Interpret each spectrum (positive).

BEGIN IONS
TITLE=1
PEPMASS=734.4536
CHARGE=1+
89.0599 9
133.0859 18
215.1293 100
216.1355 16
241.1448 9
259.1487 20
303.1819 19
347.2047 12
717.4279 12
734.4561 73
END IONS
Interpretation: Ion formula C33H68NO16+; adduct and structure open. It comes off at 237 s.
Peak assignments: 89.0599 C4H9O2+; 215.1293 C14H17NO+•; 259.1487 C20H19+; 303.1819 C18H25NO3+•; 347.2047 C17H31O7+; 717.4279 C33H65O16+ loss of NH3; 734.4561 C33H68NO16+ precursor

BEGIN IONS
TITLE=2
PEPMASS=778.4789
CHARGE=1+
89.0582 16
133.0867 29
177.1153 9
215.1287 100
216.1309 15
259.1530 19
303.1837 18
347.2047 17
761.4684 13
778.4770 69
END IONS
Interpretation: Ion C35H72NO17+, likely [M+NH4]+ of C35H68O17; structure open. It comes off at 237 s.
Possible structures for C35H68O17 [M+NH4]+ (probability): O=C(O)CCCCCCCC(=O)OCCOCCOCCOCCOCCOCCOCCOCCOCCOCCOCCOCCOCCO (in silico): 0.22; other: 0.78
Peak assignments: 215.1287 C11H19O4+; 259.1530 C13H23O5+; 303.1837 C18H25NO3+•; 347.2047 C17H31O7+; 778.4770 C35H72NO17+ precursor

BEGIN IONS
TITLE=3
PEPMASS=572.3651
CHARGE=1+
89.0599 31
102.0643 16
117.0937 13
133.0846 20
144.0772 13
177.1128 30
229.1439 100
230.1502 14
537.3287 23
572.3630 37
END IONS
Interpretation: Ion C26H54NO12+, likely [M+NH4]+ of C26H50O12; structure open. It comes off at 241 s.
Possible structures for C26H50O12 [M+NH4]+ (probability): O=C(O)CCCCCCCCC(=O)OCCOCCOCCOCCOCCOCCOCCOCCO (in silico): 0.17; O=C(CCCCCCCCC(=O)OCCOCCOCCOCCO)OCCOCCOCCOCCO: 0.04; other: 0.79
Peak assignments: 89.0599 C4H9O2+; 229.1439 C12H21O4+; 537.3287 C26H49O11+ loss of H2O + NH3; 572.3630 C26H54NO12+ precursor

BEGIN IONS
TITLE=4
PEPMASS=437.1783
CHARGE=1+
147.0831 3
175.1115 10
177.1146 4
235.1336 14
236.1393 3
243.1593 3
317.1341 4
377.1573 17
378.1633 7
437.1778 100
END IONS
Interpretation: Ion C20H30NaO9+, likely [M+Na]+ of C20H30O9; structure open. Class: Carboxylic acids and derivatives. It comes off at 250 s.
Possible structures for C20H30O9 [M+Na]+ (probability): C=C(CCOC(C)=O)CC1CC(OC(C)=O)C(OC(C)=O)C(CCOC(C)=O)O1: 0.11; CC(=O)OC(C)CC(CC(CC1CC2CC(CC(=O)O2)O1)OC(C)=O)OC(C)=O (in silico): 0.09; CC(=O)OC(C)CC(CC(CC1CC(OC(C)=O)C=CO1)OC(C)=O)OC(C)=O (in silico): 0.05; C=CC(CC(COC(C)=O)OC(C)=O)OC(C=C)CC(COC(C)=O)OC(C)=O: 0.04; other: 0.71
Peak assignments: 175.1115 C12H15O+; 235.1336 C14H19O3+; 243.1593 C13H23O4+; 317.1341 C16H22NaO5+; 377.1573 C18H26NaO7+ loss of C2H4O2; 437.1778 C20H30NaO9+ precursor

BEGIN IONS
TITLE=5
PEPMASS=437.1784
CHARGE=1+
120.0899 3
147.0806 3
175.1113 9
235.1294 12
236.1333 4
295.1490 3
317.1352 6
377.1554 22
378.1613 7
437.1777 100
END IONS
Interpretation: Ion C20H30NaO9+, likely [M+Na]+ of C20H30O9; structure open. It comes off at 251 s.
Possible structures for C20H30O9 [M+Na]+ (probability): C=C(CCOC(C)=O)CC1CC(OC(C)=O)C(OC(C)=O)C(CCOC(C)=O)O1: 0.11; CC(=O)OC(C)CC(CC(CC1CC2CC(CC(=O)O2)O1)OC(C)=O)OC(C)=O (in silico): 0.09; CC(=O)OC(C)CC(CC(CC1CC(OC(C)=O)C=CO1)OC(C)=O)OC(C)=O (in silico): 0.05; C=CC(CC(COC(C)=O)OC(C)=O)OC(C=C)CC(COC(C)=O)OC(C)=O: 0.04; other: 0.71
Peak assignments: 147.0806 C10H11O+; 175.1113 C12H15O+; 235.1294 C12H20NaO3+; 295.1490 C14H24NaO5+; 317.1352 C16H22NaO5+; 377.1554 C18H26NaO7+ loss of C2H4O2; 437.1777 C20H30NaO9+ precursor

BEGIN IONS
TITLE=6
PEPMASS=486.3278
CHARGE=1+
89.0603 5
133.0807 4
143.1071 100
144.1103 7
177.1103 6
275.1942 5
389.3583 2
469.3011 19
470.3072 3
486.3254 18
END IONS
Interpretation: Ion C22H48NO10+, likely [M+NH4]+ of C22H44O10; structure open. It comes off at 251 s.
Possible structures for C22H44O10 [M+NH4]+ (probability): CCCCCC(=O)OCCOCCOCCOCCOCCOCCOCCOCCO: 0.45; other: 0.55
Peak assignments: 89.0603 C4H9O2+; 143.1071 C8H15O2+; 469.3011 C22H45O10+ loss of NH3; 486.3254 C22H48NO10+ precursor

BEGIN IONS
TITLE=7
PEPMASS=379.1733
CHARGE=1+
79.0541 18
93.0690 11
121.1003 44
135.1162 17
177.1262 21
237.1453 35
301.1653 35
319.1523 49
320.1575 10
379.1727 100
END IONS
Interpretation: Ion C18H28NaO7+, likely [M+Na]+ of C18H28O7; structure open. Class: Carboxylic acids and derivatives. It comes off at 272 s.
Peak assignments: 79.0541 C6H7+; 93.0690 C7H9+; 121.1003 C9H13+; 135.1162 C10H15+; 177.1262 C12H17O+; 237.1453 C12H22NaO3+; 301.1653 C15H25O6+ loss of C3H3NaO; 379.1727 C18H28NaO7+ precursor

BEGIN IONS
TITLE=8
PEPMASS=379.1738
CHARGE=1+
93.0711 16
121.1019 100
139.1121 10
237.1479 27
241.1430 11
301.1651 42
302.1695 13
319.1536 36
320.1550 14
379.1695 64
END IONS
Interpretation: Ion C18H28NaO7+, likely [M+Na]+ of C18H28O7; structure open. Class: Carboxylic acids and derivatives. It comes off at 273 s.
Peak assignments: 121.1019 C9H13+; 139.1121 C9H15O+; 237.1479 C14H21O3+; 241.1430 C13H21O4+; 301.1651 C15H25O6+ loss of C3H3NaO; 319.1536 C18H23O5+ loss of H5NaO2; 379.1695 C18H28NaO7+ precursor

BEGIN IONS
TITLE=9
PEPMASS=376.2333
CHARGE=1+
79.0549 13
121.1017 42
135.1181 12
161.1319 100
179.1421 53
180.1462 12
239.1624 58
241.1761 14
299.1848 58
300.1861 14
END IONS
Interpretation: Ion C18H34NO7+, likely [M+NH4]+ of C18H30O7; structure open. It comes off at 276 s.
Peak assignments: 79.0549 C6H7+; 121.1017 C9H13+; 161.1319 C12H17+; 179.1421 C12H19O+; 239.1624 C14H23O3+; 299.1848 C16H27O5+ loss of C2H7NO2

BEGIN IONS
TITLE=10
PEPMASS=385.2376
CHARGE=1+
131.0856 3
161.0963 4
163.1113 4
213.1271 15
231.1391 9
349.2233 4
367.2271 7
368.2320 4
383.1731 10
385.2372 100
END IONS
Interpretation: Ion formula C24H33O4+; adduct and structure open. It comes off at 277 s.
Possible structures (probability): Dehydrocholic acid, CC(CCC(=O)O)C1CCC2C3C(=O)CC4CC(=O)CCC4(C)C3CC(=O)C12C as [M+H-H2O]+: 0.30; CC(CCC(=O)O)C1CCC2C3C=CC4=CC(=O)CCC4(C)C3CC(=O)C12C as [M+H]+: 0.09; CC12CCC(=O)C=C1CCC1C2=CCC2(C)C1CC(C1CC1)C2(O)C(=O)CO as [M+H]+: 0.04; other: 0.57
Peak assignments: 131.0856 C10H11+; 161.0963 C11H13O+; 163.1113 C11H15O+; 213.1271 C15H17O+; 367.2271 C24H31O3+ loss of H2O; 368.2320 C24H32O3+•; 385.2372 C24H33O4+ precursor

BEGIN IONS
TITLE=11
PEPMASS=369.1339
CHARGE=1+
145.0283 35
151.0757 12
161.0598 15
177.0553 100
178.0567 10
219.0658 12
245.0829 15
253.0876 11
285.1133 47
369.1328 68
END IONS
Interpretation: [M+H]+, C21H20O6, c1(OC)cc(C=CC(=O)CC(=O)C=Cc2ccc(O)c(OC)c2)ccc1O, curcumin [level 2] Alternative with the same formula: COc1cc(C=CC(=O)C=C(O)C=Cc2ccc(O)c(OC)c2)ccc1O. It comes off at 300 s.
Peak assignments: 145.0283 C9H5O2+; 151.0757 C9H11O2+; 161.0598 C10H9O2+; 177.0553 C10H9O3+; 219.0658 C12H11O4+; 285.1133 C17H17O4+ loss of C4H4O2; 369.1328 C21H21O6+ precursor

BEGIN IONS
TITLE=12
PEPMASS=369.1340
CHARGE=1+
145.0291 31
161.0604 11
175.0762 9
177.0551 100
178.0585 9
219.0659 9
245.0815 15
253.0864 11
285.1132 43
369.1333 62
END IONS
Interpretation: Level 2: curcumin | C21H20O6 | [M+H]+ | COc1cc(C=CC(=O)CC(=O)C=Cc2ccc(O)c(OC)c2)ccc1O Alternative with the same formula: COc1ccc(C=CC(=O)CC(=O)C=Cc2cccc(O)c2OC)cc1O. Class: Phenylpropanoids and polyketides > Diarylheptanoids. It comes off at 301 s.
Peak assignments: 145.0291 C9H5O2+; 161.0604 C10H9O2+; 177.0551 C10H9O3+; 219.0659 C12H11O4+; 245.0815 C14H13O4+; 253.0864 C16H13O3+; 285.1132 C17H17O4+ loss of C4H4O2; 369.1333 C21H21O6+ precursor

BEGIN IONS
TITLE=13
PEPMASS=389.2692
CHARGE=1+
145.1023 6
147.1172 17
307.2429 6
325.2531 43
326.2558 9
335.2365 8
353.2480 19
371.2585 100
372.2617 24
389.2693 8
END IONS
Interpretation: Ion formula C24H37O4+; adduct and structure open. Class: Steroids and steroid derivatives. May be an in-source fragment. It comes off at 303 s.
Peak assignments: 147.1172 C11H15+; 307.2429 C23H31+ loss of CH6O4; 325.2531 C23H33O+ loss of CH2O2 + H2O; 335.2365 C24H31O+ loss of 3 H2O; 353.2480 C24H33O2+ loss of 2 H2O; 371.2585 C24H35O3+ loss of H2O; 389.2693 C24H37O4+ precursor

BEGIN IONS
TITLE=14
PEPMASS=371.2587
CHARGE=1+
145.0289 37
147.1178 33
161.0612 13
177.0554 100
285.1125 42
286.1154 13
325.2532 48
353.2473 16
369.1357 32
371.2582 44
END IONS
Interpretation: Ion formula C24H35O3+; adduct and structure open. Class: Steroids and steroid derivatives. May be an in-source fragment. It comes off at 303 s.
Peak assignments: 145.0289 C9H5O2+; 177.0554 C10H9O3+; 325.2532 C23H33O+ loss of CH2O2; 353.2473 C24H33O2+ loss of H2O; 371.2582 C24H35O3+ precursor

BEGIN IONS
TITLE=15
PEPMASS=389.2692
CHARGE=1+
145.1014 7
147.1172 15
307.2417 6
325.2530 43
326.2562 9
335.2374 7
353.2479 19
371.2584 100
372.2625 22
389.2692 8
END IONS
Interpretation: Ion formula C24H37O4+; adduct and structure open. It comes off at 304 s.
Peak assignments: 145.1014 C11H13+; 147.1172 C11H15+; 307.2417 C23H31+ loss of CH6O4; 325.2530 C23H33O+ loss of CH2O2 + H2O; 335.2374 C24H31O+ loss of 3 H2O; 353.2479 C24H33O2+ loss of 2 H2O; 371.2584 C24H35O3+ loss of H2O; 389.2692 C24H37O4+ precursor

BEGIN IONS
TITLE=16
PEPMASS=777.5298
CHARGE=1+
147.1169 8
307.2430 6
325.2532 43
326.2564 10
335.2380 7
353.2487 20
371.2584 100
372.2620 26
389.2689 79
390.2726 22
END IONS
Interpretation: Ion formula C48H73O8+; adduct and structure open. Class: Steroids and steroid derivatives. It comes off at 304 s.
Peak assignments: 147.1169 C11H15+; 307.2430 C23H31+; 325.2532 C23H33O+; 335.2380 C24H31O+; 353.2487 C24H33O2+; 371.2584 C24H35O3+; 389.2689 C24H37O4+

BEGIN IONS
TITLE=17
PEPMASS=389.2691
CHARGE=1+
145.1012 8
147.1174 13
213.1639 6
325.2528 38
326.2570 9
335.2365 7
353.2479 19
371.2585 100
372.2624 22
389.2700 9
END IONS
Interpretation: Ion formula C24H37O4+; adduct and structure open. Class: Steroids and steroid derivatives. It comes off at 305 s.
Peak assignments: 145.1012 C11H13+; 147.1174 C11H15+; 213.1639 C16H21+; 325.2528 C23H33O+ loss of CH2O2 + H2O; 335.2365 C24H31O+ loss of 3 H2O; 353.2479 C24H33O2+ loss of 2 H2O; 371.2585 C24H35O3+ loss of H2O; 389.2700 C24H37O4+ precursor

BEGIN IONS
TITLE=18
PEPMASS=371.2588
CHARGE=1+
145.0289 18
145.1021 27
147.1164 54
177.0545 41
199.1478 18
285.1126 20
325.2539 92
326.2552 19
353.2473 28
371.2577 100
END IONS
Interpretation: Ion formula C24H35O3+; adduct and structure open. Class: Steroids and steroid derivatives. It comes off at 305 s.
Peak assignments: 145.0289 C9H5O2+; 147.1164 C11H15+; 177.0545 C10H9O3+; 199.1478 C15H19+; 325.2539 C23H33O+ loss of CH2O2; 353.2473 C24H33O2+ loss of H2O; 371.2577 C24H35O3+ precursor

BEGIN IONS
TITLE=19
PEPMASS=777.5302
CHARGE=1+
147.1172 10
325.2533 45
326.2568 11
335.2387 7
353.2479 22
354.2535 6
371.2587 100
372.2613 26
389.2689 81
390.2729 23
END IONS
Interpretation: Ion formula C48H73O8+; adduct and structure open. Class: Steroids and steroid derivatives. It comes off at 305 s.
Peak assignments: 147.1172 C11H15+; 325.2533 C23H33O+; 353.2479 C24H33O2+; 371.2587 C24H35O3+; 389.2689 C24H37O4+

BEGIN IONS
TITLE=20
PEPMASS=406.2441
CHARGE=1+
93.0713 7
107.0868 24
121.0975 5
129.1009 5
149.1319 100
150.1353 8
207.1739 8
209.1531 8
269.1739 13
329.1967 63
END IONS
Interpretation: Ion C19H36NO8+, likely [M+NH4]+ of C19H32O8; structure open. Class: Carboxylic acids and derivatives. It comes off at 309 s.
Peak assignments: 149.1319 C11H17+; 207.1739 C14H23O+; 209.1531 C13H21O2+; 269.1739 C15H25O4+; 329.1967 C17H29O6+ loss of C2H7NO2

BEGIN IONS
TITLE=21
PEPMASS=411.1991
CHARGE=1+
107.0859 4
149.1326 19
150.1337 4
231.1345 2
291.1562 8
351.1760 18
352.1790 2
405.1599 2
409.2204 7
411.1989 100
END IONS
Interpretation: Ion C19H32NaO8+, likely [M+Na]+ of C19H32O8; structure open. Class: Carboxylic acids and derivatives. It comes off at 310 s.
Peak assignments: 107.0859 C8H11+; 149.1326 C11H17+; 231.1345 C13H20NaO2+; 291.1562 C15H24NaO4+; 351.1760 C17H28NaO6+ loss of C2H4O2; 411.1989 C19H32NaO8+ precursor

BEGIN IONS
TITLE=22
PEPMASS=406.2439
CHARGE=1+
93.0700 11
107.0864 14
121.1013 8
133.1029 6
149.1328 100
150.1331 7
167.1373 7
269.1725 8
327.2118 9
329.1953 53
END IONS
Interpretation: Ion C19H36NO8+, likely [M+NH4]+ of C19H32O8; structure open. Class: Carboxylic acids and derivatives. It comes off at 310 s.
Peak assignments: 93.0700 C7H9+; 121.1013 C9H13+; 149.1328 C11H17+; 269.1725 C15H25O4+; 329.1953 C17H29O6+ loss of C2H7NO2

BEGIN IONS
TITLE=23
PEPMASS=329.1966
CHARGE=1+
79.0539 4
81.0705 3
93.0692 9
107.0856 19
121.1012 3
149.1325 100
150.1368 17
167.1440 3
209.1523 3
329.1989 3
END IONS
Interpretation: Ion C17H29O6+, likely [M+H]+ of C17H28O6; structure open. Class: Carboxylic acids and derivatives. It comes off at 311 s.
Peak assignments: 93.0692 C7H9+; 107.0856 C8H11+; 149.1325 C11H17+; 329.1989 C17H29O6+ precursor

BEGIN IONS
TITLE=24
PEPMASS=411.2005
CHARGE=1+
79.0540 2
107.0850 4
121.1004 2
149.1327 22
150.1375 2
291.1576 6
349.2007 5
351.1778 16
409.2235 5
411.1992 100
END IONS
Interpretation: Ion C19H32NaO8+, likely [M+Na]+ of C19H32O8; structure open. It comes off at 311 s.
Peak assignments: 79.0540 C6H7+; 107.0850 C8H11+; 121.1004 C9H13+; 149.1327 C11H17+; 351.1778 C17H28NaO6+ loss of C2H4O2; 411.1992 C19H32NaO8+ precursor

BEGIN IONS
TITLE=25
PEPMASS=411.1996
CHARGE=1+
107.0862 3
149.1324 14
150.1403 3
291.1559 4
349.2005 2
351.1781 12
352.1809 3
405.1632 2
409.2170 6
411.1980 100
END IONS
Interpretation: Ion C19H32NaO8+, likely [M+Na]+ of C19H32O8; structure open. It comes off at 312 s.
Peak assignments: 107.0862 C8H11+; 149.1324 C11H17+; 291.1559 C15H24NaO4+; 351.1781 C17H28NaO6+ loss of C2H4O2; 411.1980 C19H32NaO8+ precursor

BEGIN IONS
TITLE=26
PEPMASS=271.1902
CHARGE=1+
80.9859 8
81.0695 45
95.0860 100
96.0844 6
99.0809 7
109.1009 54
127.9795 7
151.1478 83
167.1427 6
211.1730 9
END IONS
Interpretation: Ion C15H27O4+, likely [M+H]+ of C15H26O4; structure open. It comes off at 330 s.
Possible structures for C15H26O4 [M+H]+ (probability): [(Z)-2-acetyloxyundec-5-enyl] acetate, CCCCCC=CCCC(COC(C)=O)OC(C)=O: 0.08; CC(=O)OCCC1C(C)(C)CCCC1(C)OC(C)=O: 0.04; CCCCCC=CCC(CCOC(C)=O)OC(C)=O (in silico): 0.03; other: 0.85
Peak assignments: 81.0695 C6H9+; 95.0860 C7H11+; 99.0809 C6H11O+; 109.1009 C8H13+; 151.1478 C11H19+; 167.1427 C11H19O+

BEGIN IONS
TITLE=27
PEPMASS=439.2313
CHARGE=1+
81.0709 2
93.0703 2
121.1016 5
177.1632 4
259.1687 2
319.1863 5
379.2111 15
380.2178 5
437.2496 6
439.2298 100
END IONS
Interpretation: Ion C21H36NaO8+, likely [M+Na]+ of C21H36O8; structure open. Class: Carboxylic acids and derivatives. It comes off at 339 s.
Peak assignments: 93.0703 C7H9+; 121.1016 C9H13+; 177.1632 C13H21+; 319.1863 C17H28NaO4+; 379.2111 C21H31O6+ loss of H5NaO2; 439.2298 C21H36NaO8+ precursor

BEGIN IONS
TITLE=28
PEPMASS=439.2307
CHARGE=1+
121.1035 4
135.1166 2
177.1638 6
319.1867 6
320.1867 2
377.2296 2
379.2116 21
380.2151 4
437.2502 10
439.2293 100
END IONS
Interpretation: Ion C21H36NaO8+, likely [M+Na]+ of C21H36O8; structure open. Class: Carboxylic acids and derivatives. It comes off at 340 s.
Peak assignments: 135.1166 C10H15+; 177.1638 C13H21+; 319.1867 C17H28NaO4+; 377.2296 C20H34NaO5+ loss of CH2O3; 379.2116 C21H31O6+ loss of H5NaO2; 439.2293 C21H36NaO8+ precursor

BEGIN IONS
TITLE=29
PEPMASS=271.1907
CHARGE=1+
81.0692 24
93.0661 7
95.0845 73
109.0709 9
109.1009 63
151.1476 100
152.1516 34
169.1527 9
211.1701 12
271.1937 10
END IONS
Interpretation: Ion C15H27O4+, likely [M+H]+ of C15H26O4; structure open. It comes off at 342 s.
Possible structures for C15H26O4 [M+H]+ (probability): [(Z)-2-acetyloxyundec-5-enyl] acetate, CCCCCC=CCCC(COC(C)=O)OC(C)=O: 0.08; CC(=O)OCCC1C(C)(C)CCCC1(C)OC(C)=O: 0.04; CCCCCC=CCC(CCOC(C)=O)OC(C)=O (in silico): 0.03; other: 0.85
Peak assignments: 81.0692 C6H9+; 95.0845 C7H11+; 109.1009 C8H13+; 151.1476 C11H19+; 211.1701 C13H23O2+ loss of C2H4O2

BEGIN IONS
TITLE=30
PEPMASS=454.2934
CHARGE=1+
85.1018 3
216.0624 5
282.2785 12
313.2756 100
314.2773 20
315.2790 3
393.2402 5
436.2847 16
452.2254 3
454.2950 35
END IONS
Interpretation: LPE 16:0, C21H44NO7P, [M+H]+; lysophosphatidylethanolamine by its class-specific fragments. It comes off at 345 s.
Peak assignments: 216.0624 C5H15NO6P+; 282.2785 C18H36NO+; 393.2402 C19H38O6P+ loss of C2H7NO; 454.2950 C21H45NO7P+ precursor

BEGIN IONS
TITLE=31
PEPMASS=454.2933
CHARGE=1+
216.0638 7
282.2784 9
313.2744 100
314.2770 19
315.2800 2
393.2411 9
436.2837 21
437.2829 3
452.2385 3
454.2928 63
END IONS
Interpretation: lysophosphatidylethanolamine; LPE 16:0; C21H44NO7P; [M+H]+. It comes off at 346 s.
Peak assignments: 282.2784 C18H36NO+; 313.2744 C19H37O3+; 393.2411 C19H38O6P+ loss of C2H7NO; 436.2837 C21H43NO6P+ loss of H2O; 454.2928 C21H45NO7P+ precursor

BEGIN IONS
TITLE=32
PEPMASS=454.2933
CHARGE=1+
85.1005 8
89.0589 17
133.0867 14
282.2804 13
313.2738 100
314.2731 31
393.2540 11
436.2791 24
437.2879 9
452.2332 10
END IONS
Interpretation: Level 3: LPE 16:0 | C21H44NO7P | [M+H]+. It comes off at 347 s.
Peak assignments: 85.1005 C6H13+; 89.0589 C4H9O2+; 282.2804 C18H36NO+; 313.2738 C19H37O3+; 436.2791 C21H43NO6P+ loss of H2O

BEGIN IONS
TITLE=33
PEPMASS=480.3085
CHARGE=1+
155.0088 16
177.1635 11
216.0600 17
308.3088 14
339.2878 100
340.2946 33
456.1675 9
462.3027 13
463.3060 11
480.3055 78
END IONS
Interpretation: lysophosphatidylethanolamine; LPE 18:1; C23H46NO7P; [M+H]+. It comes off at 353 s.
Peak assignments: 177.1635 C13H21+; 339.2878 C21H39O3+; 480.3055 C23H47NO7P+ precursor

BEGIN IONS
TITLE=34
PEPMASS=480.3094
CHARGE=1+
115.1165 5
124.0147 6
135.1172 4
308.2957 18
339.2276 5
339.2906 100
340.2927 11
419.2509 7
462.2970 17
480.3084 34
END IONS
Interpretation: Level 3: LPE 18:1 | C23H46NO7P | [M+H]+. It comes off at 354 s.
Peak assignments: 124.0147 C2H7NO3P+; 135.1172 C10H15+; 308.2957 C20H38NO+; 339.2276 C16H36O5P+; 339.2906 C21H39O3+; 462.2970 C23H45NO6P+ loss of H2O; 480.3084 C23H47NO7P+ precursor

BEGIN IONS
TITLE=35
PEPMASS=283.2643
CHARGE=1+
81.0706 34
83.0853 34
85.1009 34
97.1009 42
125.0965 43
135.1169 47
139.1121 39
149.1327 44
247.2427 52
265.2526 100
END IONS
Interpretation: Ion formula C18H35O2+; adduct and structure open. It comes off at 383 s.
Peak assignments: 81.0706 C6H9+; 83.0853 C6H11+; 85.1009 C6H13+; 97.1009 C7H13+; 125.0965 C8H13O+; 135.1169 C10H15+; 139.1121 C9H15O+; 149.1327 C11H17+; 247.2427 C18H31+ loss of 2 H2O; 265.2526 C18H33O+ loss of H2O

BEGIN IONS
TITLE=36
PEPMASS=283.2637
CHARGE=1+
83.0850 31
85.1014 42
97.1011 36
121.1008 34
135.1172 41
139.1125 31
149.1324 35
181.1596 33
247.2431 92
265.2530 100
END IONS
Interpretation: Ion formula C18H35O2+; adduct and structure open. It comes off at 384 s.
Peak assignments: 83.0850 C6H11+; 85.1014 C6H13+; 97.1011 C7H13+; 121.1008 C9H13+; 135.1172 C10H15+; 139.1125 C9H15O+; 149.1324 C11H17+; 247.2431 C18H31+ loss of 2 H2O; 265.2530 C18H33O+ loss of H2O

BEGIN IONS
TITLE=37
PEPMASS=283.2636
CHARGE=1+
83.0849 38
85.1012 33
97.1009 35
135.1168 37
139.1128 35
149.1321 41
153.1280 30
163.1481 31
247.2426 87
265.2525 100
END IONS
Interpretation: Ion formula C18H35O2+; adduct and structure open. It comes off at 384 s.
Peak assignments: 83.0849 C6H11+; 85.1012 C6H13+; 97.1009 C7H13+; 135.1168 C10H15+; 149.1321 C11H17+; 153.1280 C10H17O+; 247.2426 C18H31+ loss of 2 H2O; 265.2525 C18H33O+ loss of H2O

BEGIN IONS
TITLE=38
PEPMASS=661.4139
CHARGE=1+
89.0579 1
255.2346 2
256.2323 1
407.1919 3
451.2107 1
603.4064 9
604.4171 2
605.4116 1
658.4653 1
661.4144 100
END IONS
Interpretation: Ion C32H62NaO12+, likely [M+Na]+ of C32H62O12; structure open. It comes off at 409 s.
Possible structures for C32H62O12 [M+Na]+ (probability): CCCCCCCCCCCCCC(=O)OCCOCCOCCOCCOCCOCCOCCOCCOCC(=O)O (in silico): 0.23; other: 0.77
Peak assignments: 407.1919 C18H31O10+; 661.4144 C32H62NaO12+ precursor

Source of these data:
Sample origin: Homo sapiens
Mass spectrometer: maXis
Preparation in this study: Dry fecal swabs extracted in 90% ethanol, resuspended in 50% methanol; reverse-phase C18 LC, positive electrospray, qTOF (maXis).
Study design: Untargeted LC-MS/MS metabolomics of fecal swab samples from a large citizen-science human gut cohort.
Clinical group: unhealthy (not otherwise specified)
Extract: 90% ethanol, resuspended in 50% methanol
Material: feces
Study: AmericanGut3K dataset
